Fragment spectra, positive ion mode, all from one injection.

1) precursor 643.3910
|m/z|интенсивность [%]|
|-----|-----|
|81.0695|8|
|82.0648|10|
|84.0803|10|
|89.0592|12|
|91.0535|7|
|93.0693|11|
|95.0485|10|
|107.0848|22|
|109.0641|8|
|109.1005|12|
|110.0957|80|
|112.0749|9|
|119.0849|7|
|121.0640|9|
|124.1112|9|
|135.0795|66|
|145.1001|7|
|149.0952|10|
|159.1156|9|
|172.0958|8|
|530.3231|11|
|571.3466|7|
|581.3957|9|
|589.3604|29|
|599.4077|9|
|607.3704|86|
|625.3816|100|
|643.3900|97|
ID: Likely formula C36H54N2O8 ([M+H]+, ion C36H55N2O8+). Estimated probability 0.85. Elutes at 5.6 min.

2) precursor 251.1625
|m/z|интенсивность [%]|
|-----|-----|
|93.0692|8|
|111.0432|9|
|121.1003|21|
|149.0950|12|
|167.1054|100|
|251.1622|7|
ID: Assigned ions: 167.1054 C10H15O2+, 149.0950 C10H13O+, 121.1003 C9H13+, 111.0432 C6H7O2+, 93.0692 C7H9+. Likely formula C15H22O3 ([M+H]+, ion C15H23O3+). Estimated probability 0.83. Elutes at 5.2 min.

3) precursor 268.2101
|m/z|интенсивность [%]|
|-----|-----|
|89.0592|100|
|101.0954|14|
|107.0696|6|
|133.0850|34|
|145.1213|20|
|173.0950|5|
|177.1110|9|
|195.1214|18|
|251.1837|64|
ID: Fragments: 251.1837 C12H27O5+, 133.0850 C6H13O3+, 89.0592 C4H9O2+. Best structure, with high confidence: Tetraethyleneglycol monobutyl ether, CCCCOCCOCCOCCOCCO (C12H26O5, [M+NH4]+). Likely class: Organooxygen compounds. Estimated probability 0.91. Elutes at 5.4 min.
Chance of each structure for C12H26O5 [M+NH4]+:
0.91 Tetraethyleneglycol monobutyl ether, CCCCOCCOCCOCCOCCO
0.09 not listed

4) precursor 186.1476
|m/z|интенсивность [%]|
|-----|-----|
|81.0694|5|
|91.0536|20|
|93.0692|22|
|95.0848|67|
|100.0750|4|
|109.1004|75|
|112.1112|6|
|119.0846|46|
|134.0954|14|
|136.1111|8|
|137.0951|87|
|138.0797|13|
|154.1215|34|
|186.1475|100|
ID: Fragment formulas: 137.0951 C9H13O+, 109.1004 C8H13+, 95.0848 C7H11+. The ion is C10H20NO2+. Estimated probability 1.00. Elutes at 5.5 min.

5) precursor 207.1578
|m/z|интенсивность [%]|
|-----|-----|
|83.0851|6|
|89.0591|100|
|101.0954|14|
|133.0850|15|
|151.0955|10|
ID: Best structure, with high confidence: Triethylene glycol monobutyl ether, CCCCOCCOCCOCCO (C10H22O4, [M+H]+). Likely class: Organooxygen compounds. Estimated probability 0.98. Elutes at 5.0 min.
Chance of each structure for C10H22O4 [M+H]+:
0.98 Triethylene glycol monobutyl ether, CCCCOCCOCCOCCO
0.02 not listed

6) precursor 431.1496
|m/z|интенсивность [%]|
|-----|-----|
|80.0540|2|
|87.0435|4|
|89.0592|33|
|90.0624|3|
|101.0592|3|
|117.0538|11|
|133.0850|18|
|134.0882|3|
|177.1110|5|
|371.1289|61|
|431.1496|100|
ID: Likely formula C17H28O11 ([M+Na]+, ion C17H28NaO11+). This ion alone may not settle the call. Estimated probability 0.92. Elutes at 5.5 min.

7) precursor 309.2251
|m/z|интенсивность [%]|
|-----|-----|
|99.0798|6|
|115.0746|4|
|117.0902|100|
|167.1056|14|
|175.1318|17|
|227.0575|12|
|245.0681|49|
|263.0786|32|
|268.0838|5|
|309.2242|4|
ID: Likely formula C15H32O6 ([M+H]+, ion C15H33O6+). Likely class: Organooxygen compounds. Estimated probability 0.96. Elutes at 5.1 min.
Chance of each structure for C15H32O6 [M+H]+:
0.09 OCCCOCCCOCCCOCCCOCCCO
0.06 PPG (5), CC(O)COC(C)COC(C)COC(C)COC(C)CO
0.85 not listed

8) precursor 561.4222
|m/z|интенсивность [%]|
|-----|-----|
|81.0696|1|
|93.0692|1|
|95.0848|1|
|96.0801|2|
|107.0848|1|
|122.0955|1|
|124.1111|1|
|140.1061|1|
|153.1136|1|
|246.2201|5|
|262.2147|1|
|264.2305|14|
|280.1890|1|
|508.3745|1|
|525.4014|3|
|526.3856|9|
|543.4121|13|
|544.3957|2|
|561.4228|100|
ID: Fragment formulas: 544.3957 C33H54NO5+, 543.4121 C33H55N2O4+, 526.3856 C33H52NO4+, 525.4014 C33H53N2O3+, 264.2305 C17H30NO+, 246.2201 C17H28N+. The ion is C33H57N2O5+. Estimated probability 1.00. Elutes at 5.1 min.

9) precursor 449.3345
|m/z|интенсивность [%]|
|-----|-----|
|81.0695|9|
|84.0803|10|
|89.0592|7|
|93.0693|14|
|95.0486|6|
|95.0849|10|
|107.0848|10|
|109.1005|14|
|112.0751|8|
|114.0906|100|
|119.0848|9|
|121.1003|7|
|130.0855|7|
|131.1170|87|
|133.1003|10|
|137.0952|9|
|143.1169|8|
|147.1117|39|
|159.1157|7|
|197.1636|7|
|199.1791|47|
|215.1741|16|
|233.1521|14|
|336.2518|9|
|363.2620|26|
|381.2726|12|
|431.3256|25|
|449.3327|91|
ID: Fragment formulas: 199.1791 C11H23N2O+, 131.1170 C6H15N2O+, 114.0906 C6H12NO+. The ion is C26H45N2O4+. Estimated probability 0.98. Elutes at 5.3 min.

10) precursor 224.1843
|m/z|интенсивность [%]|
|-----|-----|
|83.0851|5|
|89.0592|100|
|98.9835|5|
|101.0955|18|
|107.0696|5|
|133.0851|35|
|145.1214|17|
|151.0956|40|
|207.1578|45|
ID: Fragment formulas: 207.1578 C10H23O4+, 151.0956 C6H15O4+, 101.0955 C6H13O+, 89.0592 C4H9O2+. Best structure, with high confidence: Triethylene glycol monobutyl ether, CCCCOCCOCCOCCO (C10H22O4, [M+NH4]+). Likely class: Organooxygen compounds. Estimated probability 0.96. Elutes at 5.0 min.
Chance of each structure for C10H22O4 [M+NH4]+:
0.96 Triethylene glycol monobutyl ether, CCCCOCCOCCOCCO
0.04 not listed

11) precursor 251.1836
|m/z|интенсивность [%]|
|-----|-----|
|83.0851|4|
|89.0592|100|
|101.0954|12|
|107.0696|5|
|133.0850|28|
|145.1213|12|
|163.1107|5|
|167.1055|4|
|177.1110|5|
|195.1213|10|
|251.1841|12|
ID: Assigned ions: 133.0850 C6H13O3+, 101.0954 C6H13O+, 89.0592 C4H9O2+. C12H26O5, [M+H]+: Tetraethyleneglycol monobutyl ether or an isomer (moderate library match). CCCCOCCOCCOCCOCCO. Elutes at 5.4 min.

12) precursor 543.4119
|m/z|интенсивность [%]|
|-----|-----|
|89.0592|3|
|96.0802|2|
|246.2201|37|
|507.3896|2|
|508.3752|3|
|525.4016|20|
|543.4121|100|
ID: Fragment formulas: 525.4016 C33H53N2O3+, 508.3752 C33H50NO3+, 246.2201 C17H28N+. The ion is C33H55N2O4+. Estimated probability 0.99. Elutes at 4.9 min.

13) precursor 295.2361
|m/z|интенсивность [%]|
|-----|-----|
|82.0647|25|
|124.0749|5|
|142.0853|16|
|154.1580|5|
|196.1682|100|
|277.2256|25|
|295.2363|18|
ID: Main product ions: 277.2256 C17H29N2O+, 196.1682 C12H22NO+, 142.0853 C7H12NO2+, 82.0647 C5H8N+. The ion is C17H31N2O2+. Estimated probability 0.98. Elutes at 5.0 min.

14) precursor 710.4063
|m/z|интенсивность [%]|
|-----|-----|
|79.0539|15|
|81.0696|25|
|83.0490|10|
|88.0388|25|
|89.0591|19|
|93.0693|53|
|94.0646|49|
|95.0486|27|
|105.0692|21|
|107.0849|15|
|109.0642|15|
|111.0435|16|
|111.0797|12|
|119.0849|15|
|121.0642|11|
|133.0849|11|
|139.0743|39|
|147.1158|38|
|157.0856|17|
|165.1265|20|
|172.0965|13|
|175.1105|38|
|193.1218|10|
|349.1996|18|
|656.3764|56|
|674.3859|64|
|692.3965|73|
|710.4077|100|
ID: Assigned ions: 692.3965 C37H58NO11+, 674.3859 C37H56NO10+, 656.3764 C37H54NO9+, 93.0693 C7H9+. The ion is C37H60NO12+. Estimated probability 0.97. Elutes at 5.2 min.

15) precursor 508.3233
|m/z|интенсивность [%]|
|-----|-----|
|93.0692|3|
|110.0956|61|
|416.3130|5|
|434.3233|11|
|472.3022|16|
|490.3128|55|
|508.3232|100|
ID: The ion is C28H46NO7+. Estimated probability 1.00. Elutes at 5.4 min.

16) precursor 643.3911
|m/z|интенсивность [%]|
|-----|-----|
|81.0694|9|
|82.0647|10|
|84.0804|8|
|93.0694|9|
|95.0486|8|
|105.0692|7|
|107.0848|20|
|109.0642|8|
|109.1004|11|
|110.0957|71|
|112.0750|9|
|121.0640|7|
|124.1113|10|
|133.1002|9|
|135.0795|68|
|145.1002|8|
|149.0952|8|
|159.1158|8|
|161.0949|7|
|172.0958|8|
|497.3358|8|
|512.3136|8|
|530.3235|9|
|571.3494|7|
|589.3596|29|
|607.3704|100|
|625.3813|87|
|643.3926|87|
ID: Peaks explained: 625.3813 C36H53N2O7+, 607.3704 C36H51N2O6+, 589.3596 C36H49N2O5+, 135.0795 C9H11O+, 110.0957 C7H12N+, 107.0848 C8H11+. Likely formula C36H54N2O8 ([M+H]+, ion C36H55N2O8+). Estimated probability 0.85. Elutes at 5.1 min.

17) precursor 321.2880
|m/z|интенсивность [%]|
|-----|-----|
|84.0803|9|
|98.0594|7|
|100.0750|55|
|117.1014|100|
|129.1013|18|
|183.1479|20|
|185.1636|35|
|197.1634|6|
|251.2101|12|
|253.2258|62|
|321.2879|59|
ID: Ion formula probably C20H37N2O+. Estimated probability 0.84. Elutes at 5.4 min.

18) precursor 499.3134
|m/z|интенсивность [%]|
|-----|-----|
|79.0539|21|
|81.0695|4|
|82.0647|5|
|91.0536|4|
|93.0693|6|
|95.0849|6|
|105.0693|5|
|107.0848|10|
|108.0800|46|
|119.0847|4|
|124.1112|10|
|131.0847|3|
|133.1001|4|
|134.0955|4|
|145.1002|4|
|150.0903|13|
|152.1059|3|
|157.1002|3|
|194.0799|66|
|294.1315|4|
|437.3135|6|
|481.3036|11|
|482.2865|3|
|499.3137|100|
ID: Ion formula probably C29H43N2O5+. Estimated probability 0.82. Elutes at 5.1 min.

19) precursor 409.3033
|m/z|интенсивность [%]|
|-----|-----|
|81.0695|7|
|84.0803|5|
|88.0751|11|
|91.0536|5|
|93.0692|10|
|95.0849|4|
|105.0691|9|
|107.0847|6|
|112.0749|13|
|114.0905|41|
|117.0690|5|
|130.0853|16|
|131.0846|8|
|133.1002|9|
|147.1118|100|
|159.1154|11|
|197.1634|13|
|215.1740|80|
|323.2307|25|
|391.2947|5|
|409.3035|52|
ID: Likely formula C23H40N2O4 ([M+H]+, ion C23H41N2O4+). Estimated probability 0.85. Elutes at 4.9 min.

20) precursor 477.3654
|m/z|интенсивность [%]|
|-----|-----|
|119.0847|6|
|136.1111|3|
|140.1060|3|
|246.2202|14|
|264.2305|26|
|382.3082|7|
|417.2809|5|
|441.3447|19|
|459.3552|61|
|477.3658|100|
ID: Fragments: 459.3552 C28H47N2O3+, 264.2305 C17H30NO+. Likely formula C28H48N2O4 ([M+H]+, ion C28H49N2O4+). Estimated probability 0.76. Elutes at 5.1 min.

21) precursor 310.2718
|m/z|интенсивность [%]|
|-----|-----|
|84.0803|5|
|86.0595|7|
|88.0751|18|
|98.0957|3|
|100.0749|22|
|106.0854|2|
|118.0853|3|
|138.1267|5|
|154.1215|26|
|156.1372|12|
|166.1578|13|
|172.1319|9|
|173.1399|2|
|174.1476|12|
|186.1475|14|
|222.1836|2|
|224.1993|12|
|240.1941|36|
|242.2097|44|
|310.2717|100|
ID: The ion is C19H36NO2+. Estimated probability 0.99. Elutes at 5.6 min.

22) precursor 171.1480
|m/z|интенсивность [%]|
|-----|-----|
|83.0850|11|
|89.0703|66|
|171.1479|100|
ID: Likely formula C9H18N2O ([M+H]+, ion C9H19N2O+). Estimated probability 0.96. Elutes at 5.3 min.

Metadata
Source given for the study: environmental samples
MS platform: Q Exactive
Preparation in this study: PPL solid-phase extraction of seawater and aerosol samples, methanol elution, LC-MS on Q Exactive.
Time: bloom 1
Extract: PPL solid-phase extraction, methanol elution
Title: IIN - MART2018 Sea Spray Aerosol
Keywords: Aerosol, DOM, Sea Spray Aerosol, Non-targted metabolomics
